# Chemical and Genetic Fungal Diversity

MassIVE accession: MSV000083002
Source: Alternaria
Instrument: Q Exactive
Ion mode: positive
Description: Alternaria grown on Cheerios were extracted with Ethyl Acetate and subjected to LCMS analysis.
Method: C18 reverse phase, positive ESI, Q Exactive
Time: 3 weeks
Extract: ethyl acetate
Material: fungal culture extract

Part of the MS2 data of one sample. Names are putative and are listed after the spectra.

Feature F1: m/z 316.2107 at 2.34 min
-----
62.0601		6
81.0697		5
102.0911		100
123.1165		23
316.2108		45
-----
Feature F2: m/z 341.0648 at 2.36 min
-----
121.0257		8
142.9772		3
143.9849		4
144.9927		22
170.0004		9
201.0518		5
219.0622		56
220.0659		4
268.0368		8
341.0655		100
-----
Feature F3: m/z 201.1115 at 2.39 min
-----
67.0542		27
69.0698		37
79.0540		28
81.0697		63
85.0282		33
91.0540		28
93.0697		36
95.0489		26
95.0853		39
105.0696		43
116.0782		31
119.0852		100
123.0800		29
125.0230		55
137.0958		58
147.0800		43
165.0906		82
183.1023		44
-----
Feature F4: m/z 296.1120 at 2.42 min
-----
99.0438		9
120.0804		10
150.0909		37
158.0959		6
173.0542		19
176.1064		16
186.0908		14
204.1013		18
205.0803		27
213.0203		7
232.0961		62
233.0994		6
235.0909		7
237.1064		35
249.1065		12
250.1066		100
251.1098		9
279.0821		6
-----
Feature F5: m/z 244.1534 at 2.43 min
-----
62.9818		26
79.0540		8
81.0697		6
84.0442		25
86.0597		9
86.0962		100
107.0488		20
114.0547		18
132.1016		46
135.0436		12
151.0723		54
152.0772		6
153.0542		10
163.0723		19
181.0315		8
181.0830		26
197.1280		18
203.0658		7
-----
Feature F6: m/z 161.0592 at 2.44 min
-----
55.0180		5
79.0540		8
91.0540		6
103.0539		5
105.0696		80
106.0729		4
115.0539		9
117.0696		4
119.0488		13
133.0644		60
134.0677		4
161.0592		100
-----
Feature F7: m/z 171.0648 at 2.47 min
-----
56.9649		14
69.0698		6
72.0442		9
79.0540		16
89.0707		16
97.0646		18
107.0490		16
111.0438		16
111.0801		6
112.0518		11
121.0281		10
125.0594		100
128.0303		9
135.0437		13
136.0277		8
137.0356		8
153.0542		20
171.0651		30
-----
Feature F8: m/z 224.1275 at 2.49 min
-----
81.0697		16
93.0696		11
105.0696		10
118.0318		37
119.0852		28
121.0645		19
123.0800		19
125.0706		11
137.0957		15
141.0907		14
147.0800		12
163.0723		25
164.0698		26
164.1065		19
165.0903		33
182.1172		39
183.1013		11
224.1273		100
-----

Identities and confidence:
F1 (316.2107): Ion C16H30NO5+, likely [M+H]+ of C16H29NO5; structure open. Class: Fatty Acyls.
Candidates for C16H29NO5 [M+H]+, with the chance of each: COC(=O)CCC(=O)OCCN1C(C)(C)CC(O)CC1(C)C (11%); CC1(C)CC(OC(=O)CCCC(=O)O)CC(C)(C)N1CCO (in silico) (3%); COC(=O)CCC(=O)OC1CC(C)(C)N(CCO)C(C)(C)C1 (in silico) (3%); none of these (83%)
Peak assignments: m/z 62.0601 C2H8NO+; m/z 81.0697 C6H9+; m/z 102.0911 C5H12NO+; m/z 123.1165 C9H15+; m/z 316.2108 C16H30NO5+ precursor
F2 (341.0648): Ion C13H18NaO7S+, likely [M+Na]+ of C13H18O7S; structure open.
Peak assignments: m/z 121.0257 C5H6NaO2+; m/z 142.9772 C3H4NaO3S+; m/z 144.9927 C3H6NaO3S+; m/z 201.0518 C10H10NaO3+; m/z 219.0622 C10H12NaO4+; m/z 268.0368 C10H13NaO5S+•; m/z 341.0655 C13H18NaO7S+ precursor
F3 (201.1115): Composition C10H17O4+; not identified further. (p = 0.99).
Peak assignments: m/z 67.0542 C5H7+; m/z 69.0698 C5H9+; m/z 79.0540 C6H7+; m/z 81.0697 C6H9+; m/z 85.0282 C4H5O2+; m/z 91.0540 C7H7+; m/z 93.0697 C7H9+; m/z 95.0489 C6H7O+; m/z 95.0853 C7H11+; m/z 105.0696 C8H9+ (C2H8O4 lost); m/z 119.0852 C9H11+ (CH6O4 lost); m/z 123.0800 C8H11O+ (C2H6O3 lost); m/z 137.0958 C9H13O+ (CH2O2 + H2O lost); m/z 147.0800 C10H11O+ (3 H2O lost); m/z 165.0906 C10H13O2+ (2 H2O lost)
F4 (296.1120): Ion C14H18NO6+, likely [M+H]+ of C14H17NO6; structure open.
Peak assignments: m/z 99.0438 C5H7O2+; m/z 120.0804 C8H10N+; m/z 150.0909 C9H12NO+; m/z 158.0959 C11H12N+; m/z 176.1064 C11H14NO+; m/z 186.0908 C12H12NO+; m/z 204.1013 C12H14NO2+ (C2H4O4 lost); m/z 232.0961 C13H14NO3+ (CH2O2 + H2O lost); m/z 250.1066 C13H16NO4+ (CH2O2 lost)
F5 (244.1534): Composition C12H22NO4+; not identified further. Class: Carboxylic acids and derivatives.
Peak assignments: m/z 79.0540 C6H7+; m/z 81.0697 C6H9+; m/z 84.0442 C4H6NO+; m/z 86.0597 C4H8NO+; m/z 86.0962 C5H12N+; m/z 107.0488 C7H7O+; m/z 114.0547 C5H8NO2+; m/z 132.1016 C6H14NO2+
F6 (161.0592): Composition C10H9O2+; not identified further.
Peak assignments: m/z 55.0180 C3H3O+; m/z 79.0540 C6H7+ (C4H2O2 lost); m/z 91.0540 C7H7+ (C3H2O2 lost); m/z 103.0539 C8H7+ (C2H2O2 lost); m/z 105.0696 C8H9+ (C2O2 lost); m/z 115.0539 C9H7+ (CH2O2 lost); m/z 117.0696 C9H9+ (CO2 lost); m/z 119.0488 C8H7O+ (C2H2O lost); m/z 133.0644 C9H9O+ (CO lost); m/z 161.0592 C10H9O2+ precursor
F7 (171.0648): Ion C8H11O4+, likely [M+H]+ of C8H10O4; structure open. (p = 0.93).
Candidates for C8H10O4 [M+H]+, with the chance of each: Penicillic acid, C=C(C)C(=O)C(=CC(=O)O)OC (14%); 5-hydroxy-4-methoxy-5-prop-1-en-2-ylfuran-2-one, C=C(C)C1(O)OC(=O)C=C1OC (6%); none of these (80%)
Peak assignments: m/z 69.0698 C5H9+; m/z 79.0540 C6H7+ (C2H4O4 lost); m/z 97.0646 C6H9O+ (C2H2O3 lost); m/z 107.0490 C7H7O+ (CH2O2 + H2O lost); m/z 111.0438 C6H7O2+ (C2H4O2 lost); m/z 121.0281 C7H5O2+ (CH6O2 lost); m/z 125.0594 C7H9O2+ (CH2O2 lost); m/z 135.0437 C8H7O2+ (2 H2O lost); m/z 153.0542 C8H9O3+ (H2O lost); m/z 171.0651 C8H11O4+ precursor
F8 (224.1275): Composition C12H18NO3+; not identified further. (p = 0.99).
Peak assignments: m/z 81.0697 C6H9+; m/z 93.0696 C7H9+; m/z 105.0696 C8H9+; m/z 119.0852 C9H11+; m/z 121.0645 C8H9O+; m/z 123.0800 C8H11O+; m/z 137.0957 C9H13O+ (C3H5NO2 lost); m/z 141.0907 C8H13O2+ (C4H5NO lost); m/z 147.0800 C10H11O+ (C2H7NO2 lost); m/z 164.0698 C9H10NO2+ (C3H8O lost); m/z 164.1065 C10H14NO+ (C2H4O2 lost); m/z 165.0903 C10H13O2+ (C2H5NO lost); m/z 182.1172 C10H16NO2+ (C2H2O lost); m/z 183.1013 C10H15O3+ (C2H3N lost); m/z 224.1273 C12H18NO3+ precursor
